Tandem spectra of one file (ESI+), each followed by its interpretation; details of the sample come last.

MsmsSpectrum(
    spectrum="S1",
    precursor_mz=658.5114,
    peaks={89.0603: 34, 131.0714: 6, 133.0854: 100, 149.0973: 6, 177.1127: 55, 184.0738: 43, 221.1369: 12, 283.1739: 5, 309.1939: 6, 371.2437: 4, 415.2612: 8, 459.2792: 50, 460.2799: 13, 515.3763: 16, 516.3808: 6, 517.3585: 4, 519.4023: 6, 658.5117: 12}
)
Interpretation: Unassigned. Elutes at 8.1 min.

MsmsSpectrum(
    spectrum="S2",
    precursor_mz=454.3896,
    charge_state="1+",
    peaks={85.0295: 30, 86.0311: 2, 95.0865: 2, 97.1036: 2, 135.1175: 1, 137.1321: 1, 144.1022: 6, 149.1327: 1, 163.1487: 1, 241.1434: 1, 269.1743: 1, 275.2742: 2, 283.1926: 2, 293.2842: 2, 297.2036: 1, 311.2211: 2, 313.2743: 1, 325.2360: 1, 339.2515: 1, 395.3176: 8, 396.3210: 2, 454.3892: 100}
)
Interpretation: Level 3: CAR 20:1 | C27H51NO4 | [M+H]+. Elutes at 8.1 min.
Fragment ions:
- 85.0295 = C4H5O2+
- 95.0865 = C7H11+
- 144.1022 = C7H14NO2+
- 149.1327 = C11H17+
- 163.1487 = C12H19+
- 269.1743 = C15H25O4+ (C12H27N lost)
- 275.2742 = C20H35+ (C7H17NO4 lost)
- 293.2842 = C20H37O+ (C7H15NO3 lost)
- 311.2211 = C18H31O4+ (C9H21N lost)
- 313.2743 = C19H37O3+ (C8H15NO lost)
- 395.3176 = C24H43O4+ (C3H9N lost)
- 454.3892 = C27H52NO4+ precursor

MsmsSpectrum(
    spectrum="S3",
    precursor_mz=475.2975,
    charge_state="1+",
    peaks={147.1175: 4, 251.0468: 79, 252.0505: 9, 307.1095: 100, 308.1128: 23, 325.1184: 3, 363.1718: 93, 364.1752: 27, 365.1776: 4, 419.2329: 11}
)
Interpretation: Likely formula C28H43O4P ([M+H]+, ion C28H44O4P+). Class: Organic phosphoric acids and derivatives. Elutes at 8.2 min.
Candidates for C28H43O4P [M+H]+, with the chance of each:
- bis(2,4-ditert-butylphenyl) hydrogen phosphate, CC(C)(C)c1ccc(OP(=O)(O)Oc2ccc(C(C)(C)C)cc2C(C)(C)C)c(C(C)(C)C)c1, p=0.30
- bis(2,6-ditert-butylphenyl) hydrogen phosphate, CC(C)(C)c1cccc(C(C)(C)C)c1OP(=O)(O)Oc1c(C(C)(C)C)cccc1C(C)(C)C, p=0.07
- CC(C)(C)CC(C)(C)c1ccc(OP(=O)(O)Oc2ccc(C(C)(C)CC(C)(C)C)cc2)cc1, p=0.04
- bis(3,5-ditert-butylphenyl) hydrogen phosphate, CC(C)(C)c1cc(OP(=O)(O)Oc2cc(C(C)(C)C)cc(C(C)(C)C)c2)cc(C(C)(C)C)c1, p=0.03
- not listed, p=0.56
Fragment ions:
- 251.0468 = C12H12O4P+
- 307.1095 = C16H20O4P+ (C12H24 lost)
- 363.1718 = C20H28O4P+ (C8H16 lost)

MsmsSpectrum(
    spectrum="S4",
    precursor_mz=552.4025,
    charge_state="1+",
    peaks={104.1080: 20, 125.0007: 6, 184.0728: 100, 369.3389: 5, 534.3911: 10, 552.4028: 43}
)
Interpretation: lysophosphatidylcholine; LPC 20:0; C28H58NO7P; [M+H]+. Elutes at 8.4 min.
Fragment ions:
- 104.1080 = C5H14NO+
- 125.0007 = C2H6O4P+
- 184.0728 = C5H15NO4P+
- 534.3911 = C28H57NO6P+ (H2O lost)
- 552.4028 = C28H59NO7P+ precursor

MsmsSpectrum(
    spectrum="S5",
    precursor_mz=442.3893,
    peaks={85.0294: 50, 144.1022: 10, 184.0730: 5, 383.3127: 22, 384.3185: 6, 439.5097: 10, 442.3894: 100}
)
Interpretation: Unknown. Elutes at 8.4 min.

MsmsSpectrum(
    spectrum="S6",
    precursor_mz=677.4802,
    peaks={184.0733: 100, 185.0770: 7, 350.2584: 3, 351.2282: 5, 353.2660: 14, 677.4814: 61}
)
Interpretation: Unassigned. Elutes at 8.4 min.

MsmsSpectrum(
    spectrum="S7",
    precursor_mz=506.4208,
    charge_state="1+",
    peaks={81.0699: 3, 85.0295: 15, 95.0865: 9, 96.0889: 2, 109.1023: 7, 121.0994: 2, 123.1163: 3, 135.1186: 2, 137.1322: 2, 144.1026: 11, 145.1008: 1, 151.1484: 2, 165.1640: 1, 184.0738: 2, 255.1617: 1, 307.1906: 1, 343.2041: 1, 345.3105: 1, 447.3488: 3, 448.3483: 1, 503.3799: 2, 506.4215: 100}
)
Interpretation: acylcarnitine; CAR 24:3; C31H55NO4; [M+H]+. The chain is known only by its carbons and double bonds. Elutes at 8.6 min.
Fragment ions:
- 81.0699 = C6H9+
- 85.0295 = C4H5O2+
- 95.0865 = C7H11+
- 109.1023 = C8H13+
- 123.1163 = C9H15+
- 137.1322 = C10H17+
- 144.1026 = C7H14NO2+
- 145.1008 = C11H13+
- 151.1484 = C11H19+
- 165.1640 = C12H21+
- 184.0738 = C9H12O4+•
- 307.1906 = C18H27O4+ (C13H29N lost)
- 447.3488 = C28H47O4+ (C3H9N lost)
- 506.4215 = C31H56NO4+ precursor

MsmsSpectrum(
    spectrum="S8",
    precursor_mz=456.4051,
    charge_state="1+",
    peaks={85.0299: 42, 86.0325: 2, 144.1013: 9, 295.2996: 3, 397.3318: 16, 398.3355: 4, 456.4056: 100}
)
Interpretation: Level 3: CAR 20:0 | C27H53NO4 | [M+H]+. Elutes at 8.7 min.
Fragment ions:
- 144.1013 = C7H14NO2+
- 295.2996 = C20H39O+ (C7H15NO3 lost)
- 397.3318 = C24H45O4+ (C3H9N lost)
- 456.4056 = C27H54NO4+ precursor

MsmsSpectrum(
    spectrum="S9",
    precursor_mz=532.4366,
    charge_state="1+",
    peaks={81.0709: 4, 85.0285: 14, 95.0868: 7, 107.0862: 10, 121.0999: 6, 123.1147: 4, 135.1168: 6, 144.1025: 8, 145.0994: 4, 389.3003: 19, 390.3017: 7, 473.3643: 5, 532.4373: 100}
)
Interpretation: Level 3: CAR 26:4 | C33H57NO4 | [M+H]+. Elutes at 8.7 min.
Fragment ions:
- 81.0709 = C6H9+
- 85.0285 = C4H5O2+
- 107.0862 = C8H11+
- 135.1168 = C10H15+
- 144.1025 = C7H14NO2+
- 473.3643 = C30H49O4+ (C3H9N lost)
- 532.4373 = C33H58NO4+ precursor

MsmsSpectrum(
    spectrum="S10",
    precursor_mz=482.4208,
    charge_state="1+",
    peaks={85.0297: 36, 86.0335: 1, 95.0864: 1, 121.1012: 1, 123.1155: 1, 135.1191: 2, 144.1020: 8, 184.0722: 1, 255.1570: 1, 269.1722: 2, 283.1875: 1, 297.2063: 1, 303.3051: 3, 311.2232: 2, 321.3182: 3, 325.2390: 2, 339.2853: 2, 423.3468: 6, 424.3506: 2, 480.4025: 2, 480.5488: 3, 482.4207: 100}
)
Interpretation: Lipid: CAR 22:1 (C29H55NO4, [M+H]+). Elutes at 8.8 min.
Fragment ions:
- 144.1020 = C7H14NO2+
- 303.3051 = C22H39+ (C7H17NO4 lost)
- 311.2232 = C18H31O4+ (C11H25N lost)
- 423.3468 = C26H47O4+ (C3H9N lost)
- 482.4207 = C29H56NO4+ precursor

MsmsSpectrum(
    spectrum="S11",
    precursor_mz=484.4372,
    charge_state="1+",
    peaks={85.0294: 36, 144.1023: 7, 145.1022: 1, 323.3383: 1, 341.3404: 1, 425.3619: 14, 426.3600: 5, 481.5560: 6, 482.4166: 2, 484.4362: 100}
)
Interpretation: Level 3: CAR 22:0 | C29H57NO4 | [M+H]+. Elutes at 9.5 min.
Fragment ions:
- 85.0294 = C4H5O2+
- 144.1023 = C7H14NO2+
- 425.3619 = C26H49O4+ (C3H9N lost)
- 426.3600 = C25H48NO4+ (C4H10 lost)
- 484.4362 = C29H58NO4+ precursor

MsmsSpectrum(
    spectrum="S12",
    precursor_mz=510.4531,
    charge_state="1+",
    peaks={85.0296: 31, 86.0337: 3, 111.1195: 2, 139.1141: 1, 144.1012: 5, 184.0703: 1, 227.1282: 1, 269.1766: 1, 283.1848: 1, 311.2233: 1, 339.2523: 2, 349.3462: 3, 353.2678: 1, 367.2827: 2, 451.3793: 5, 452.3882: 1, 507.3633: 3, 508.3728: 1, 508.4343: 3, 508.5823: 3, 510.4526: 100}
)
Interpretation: acylcarnitine; CAR 24:1; C31H59NO4; [M+H]+. Double-bond position and branching are not determined. Elutes at 9.5 min.
Fragment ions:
- 144.1012 = C7H14NO2+
- 339.2523 = C20H35O4+ (C11H25N lost)
- 349.3462 = C24H45O+ (C7H15NO3 lost)
- 451.3793 = C28H51O4+ (C3H9N lost)
- 510.4526 = C31H60NO4+ precursor

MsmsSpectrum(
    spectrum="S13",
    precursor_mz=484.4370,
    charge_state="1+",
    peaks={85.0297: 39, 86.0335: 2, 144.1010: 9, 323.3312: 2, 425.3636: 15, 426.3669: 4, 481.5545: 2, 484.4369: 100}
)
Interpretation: CAR 22:0, C29H57NO4, [M+H]+; acylcarnitine by its class-specific fragments. Elutes at 9.5 min.
Fragment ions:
- 323.3312 = C22H43O+ (C7H15NO3 lost)
- 425.3636 = C26H49O4+ (C3H9N lost)
- 484.4369 = C29H58NO4+ precursor

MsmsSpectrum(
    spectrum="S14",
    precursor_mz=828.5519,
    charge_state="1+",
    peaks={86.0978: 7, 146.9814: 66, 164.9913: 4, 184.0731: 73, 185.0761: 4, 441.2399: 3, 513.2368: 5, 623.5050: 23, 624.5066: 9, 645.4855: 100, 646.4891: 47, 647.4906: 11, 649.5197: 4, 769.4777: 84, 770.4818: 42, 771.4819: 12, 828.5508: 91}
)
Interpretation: Ion formula C46H80NNaO8P+; adduct and structure open. Class: Glycerophospholipids. Elutes at 9.6 min.
Fragment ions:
- 146.9814 = C2H5NaO4P+
- 513.2368 = C27H39NaO6P+
- 623.5050 = C41H67O4+
- 769.4777 = C43H71NaO8P+ (C3H9N lost)
- 828.5508 = C46H80NNaO8P+ precursor

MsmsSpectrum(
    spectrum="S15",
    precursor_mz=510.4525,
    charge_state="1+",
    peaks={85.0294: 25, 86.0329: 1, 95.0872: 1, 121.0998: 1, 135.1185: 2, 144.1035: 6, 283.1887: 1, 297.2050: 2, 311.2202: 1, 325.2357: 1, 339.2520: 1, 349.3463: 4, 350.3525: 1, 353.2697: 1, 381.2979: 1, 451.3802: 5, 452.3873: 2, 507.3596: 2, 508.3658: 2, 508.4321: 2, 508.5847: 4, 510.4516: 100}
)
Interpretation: acylcarnitine; CAR 24:1; C31H59NO4; [M+H]+. Elutes at 9.6 min.
Fragment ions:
- 85.0294 = C4H5O2+
- 349.3463 = C24H45O+ (C7H15NO3 lost)
- 353.2697 = C21H37O4+ (C10H23N lost)
- 451.3802 = C28H51O4+ (C3H9N lost)
- 510.4516 = C31H60NO4+ precursor

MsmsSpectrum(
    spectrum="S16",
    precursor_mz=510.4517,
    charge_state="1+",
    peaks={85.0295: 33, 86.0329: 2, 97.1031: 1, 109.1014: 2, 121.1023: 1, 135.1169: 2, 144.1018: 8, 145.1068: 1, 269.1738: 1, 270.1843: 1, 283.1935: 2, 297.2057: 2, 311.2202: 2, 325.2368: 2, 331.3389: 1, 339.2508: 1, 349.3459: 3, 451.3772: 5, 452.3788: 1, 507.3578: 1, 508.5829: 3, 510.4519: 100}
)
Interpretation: CAR 24:1, C31H59NO4, [M+H]+; acylcarnitine by its class-specific fragments. Elutes at 9.6 min.
Fragment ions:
- 85.0295 = C4H5O2+
- 109.1014 = C8H13+
- 135.1169 = C10H15+
- 144.1018 = C7H14NO2+
- 297.2057 = C17H29O4+
- 325.2368 = C19H33O4+ (C12H27N lost)
- 349.3459 = C24H45O+ (C7H15NO3 lost)
- 451.3772 = C28H51O4+ (C3H9N lost)
- 510.4519 = C31H60NO4+ precursor

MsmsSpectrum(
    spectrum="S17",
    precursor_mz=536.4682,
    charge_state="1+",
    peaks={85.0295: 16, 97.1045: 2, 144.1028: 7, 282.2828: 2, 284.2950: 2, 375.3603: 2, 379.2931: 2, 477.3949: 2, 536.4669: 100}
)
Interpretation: acylcarnitine; CAR 26:2; C33H61NO4; [M+H]+. Elutes at 9.9 min.
Fragment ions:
- 144.1028 = C7H14NO2+
- 284.2950 = C18H38NO+
- 477.3949 = C30H53O4+ (C3H9N lost)
- 536.4669 = C33H62NO4+ precursor

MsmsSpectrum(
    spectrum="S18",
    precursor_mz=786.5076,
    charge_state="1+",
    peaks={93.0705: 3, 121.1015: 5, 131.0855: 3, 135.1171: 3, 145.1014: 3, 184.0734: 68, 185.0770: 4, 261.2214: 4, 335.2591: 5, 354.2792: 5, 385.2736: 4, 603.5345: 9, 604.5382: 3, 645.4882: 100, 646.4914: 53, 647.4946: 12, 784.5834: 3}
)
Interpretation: Ion formula C45H73NO8P+; adduct and structure open. Class: Glycerophospholipids. Elutes at 9.9 min.
Fragment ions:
- 121.1015 = C9H13+
- 184.0734 = C5H15NO4P+
- 335.2591 = C21H35O3+
- 354.2792 = C24H36NO+
- 645.4882 = C43H65O4+ (C2H8NO4P lost)

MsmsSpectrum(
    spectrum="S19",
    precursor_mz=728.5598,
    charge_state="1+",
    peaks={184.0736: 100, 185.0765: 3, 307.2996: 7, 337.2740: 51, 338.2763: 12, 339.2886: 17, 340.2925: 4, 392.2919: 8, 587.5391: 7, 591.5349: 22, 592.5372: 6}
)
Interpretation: Ion formula C41H79NO7P+; adduct and structure open. Class: Glycerophospholipids. Elutes at 9.9 min.
Fragment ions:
- 184.0736 = C5H15NO4P+
- 307.2996 = C21H39O+
- 337.2740 = C21H37O3+
- 339.2886 = C21H39O3+
- 392.2919 = C20H43NO4P+
- 587.5391 = C39H71O3+ (C2H8NO4P lost)
- 591.5349 = C38H71O4+ (C3H8NO3P lost)

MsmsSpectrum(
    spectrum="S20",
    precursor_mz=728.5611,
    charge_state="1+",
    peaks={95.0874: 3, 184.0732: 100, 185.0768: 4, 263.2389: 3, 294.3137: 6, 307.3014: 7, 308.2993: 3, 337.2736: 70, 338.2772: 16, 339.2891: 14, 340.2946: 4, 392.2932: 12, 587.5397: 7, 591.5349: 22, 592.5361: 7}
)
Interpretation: Ion formula C41H79NO7P+; adduct and structure open. Class: Glycerophospholipids. Elutes at 9.9 min.
Fragment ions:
- 184.0732 = C5H15NO4P+
- 337.2736 = C21H37O3+
- 339.2891 = C21H39O3+
- 392.2932 = C20H43NO4P+
- 587.5397 = C39H71O3+ (C2H8NO4P lost)
- 591.5349 = C38H71O4+ (C3H8NO3P lost)

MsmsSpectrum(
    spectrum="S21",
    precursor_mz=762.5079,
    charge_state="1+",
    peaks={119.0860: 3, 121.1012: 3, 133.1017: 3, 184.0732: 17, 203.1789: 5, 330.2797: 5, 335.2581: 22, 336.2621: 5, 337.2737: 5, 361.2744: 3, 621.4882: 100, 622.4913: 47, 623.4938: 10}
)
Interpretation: Ion formula C43H73NO8P+; adduct and structure open. Class: Glycerophospholipids. Elutes at 10.0 min.
Fragment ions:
- 184.0732 = C5H15NO4P+
- 203.1789 = C15H23+
- 330.2797 = C22H36NO+
- 335.2581 = C21H35O3+
- 337.2737 = C21H37O3+
- 621.4882 = C41H65O4+ (C2H8NO4P lost)

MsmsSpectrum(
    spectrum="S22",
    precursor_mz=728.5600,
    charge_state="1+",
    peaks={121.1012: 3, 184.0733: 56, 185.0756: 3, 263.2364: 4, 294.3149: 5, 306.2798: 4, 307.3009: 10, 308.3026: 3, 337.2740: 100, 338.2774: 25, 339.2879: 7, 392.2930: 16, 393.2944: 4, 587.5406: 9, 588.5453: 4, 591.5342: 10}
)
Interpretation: Ion formula C41H79NO7P+; adduct and structure open. Class: Glycerophospholipids. Elutes at 10.0 min.
Fragment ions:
- 184.0733 = C5H15NO4P+
- 294.3149 = C20H40N+
- 307.3009 = C21H39O+
- 337.2740 = C21H37O3+
- 392.2930 = C20H43NO4P+
- 587.5406 = C39H71O3+ (C2H8NO4P lost)
- 591.5342 = C38H71O4+ (C3H8NO3P lost)

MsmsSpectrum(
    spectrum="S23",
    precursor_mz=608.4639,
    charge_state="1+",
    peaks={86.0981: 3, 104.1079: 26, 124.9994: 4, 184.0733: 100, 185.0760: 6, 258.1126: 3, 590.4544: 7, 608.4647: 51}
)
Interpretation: Level 3: LPC 24:0 | C32H66NO7P | [M+H]+. Elutes at 10.0 min.
Fragment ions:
- 104.1079 = C5H14NO+
- 184.0733 = C5H15NO4P+
- 590.4544 = C32H65NO6P+ (H2O lost)
- 608.4647 = C32H67NO7P+ precursor

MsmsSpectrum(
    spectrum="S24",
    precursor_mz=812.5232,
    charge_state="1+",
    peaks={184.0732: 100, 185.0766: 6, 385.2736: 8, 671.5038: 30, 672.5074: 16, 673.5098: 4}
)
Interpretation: Ion formula C47H75NO8P+; adduct and structure open. Class: Glycerophospholipids. Elutes at 10.1 min.
Fragment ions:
- 184.0732 = C5H15NO4P+
- 385.2736 = C25H37O3+
- 671.5038 = C45H67O4+ (C2H8NO4P lost)

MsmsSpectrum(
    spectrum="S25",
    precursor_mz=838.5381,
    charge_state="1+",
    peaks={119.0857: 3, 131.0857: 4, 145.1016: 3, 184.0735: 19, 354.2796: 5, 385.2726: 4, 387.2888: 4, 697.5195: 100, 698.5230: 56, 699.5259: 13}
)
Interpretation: Ion formula C49H77NO8P+; adduct and structure open. Class: Glycerophospholipids. Elutes at 10.2 min.
Fragment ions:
- 131.0857 = C10H11+
- 184.0735 = C5H15NO4P+
- 354.2796 = C24H36NO+
- 385.2726 = C18H42O6P+
- 697.5195 = C47H69O4+ (C2H8NO4P lost)

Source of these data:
Source given for the study: food metagenome
MS platform: maXis
Sample: method: C18 RP-UHPLC, positive mode, Bruker maXis Impact; setting: food; material: adult mouse; meat; food type: Mouse; extract: ethanol
Project: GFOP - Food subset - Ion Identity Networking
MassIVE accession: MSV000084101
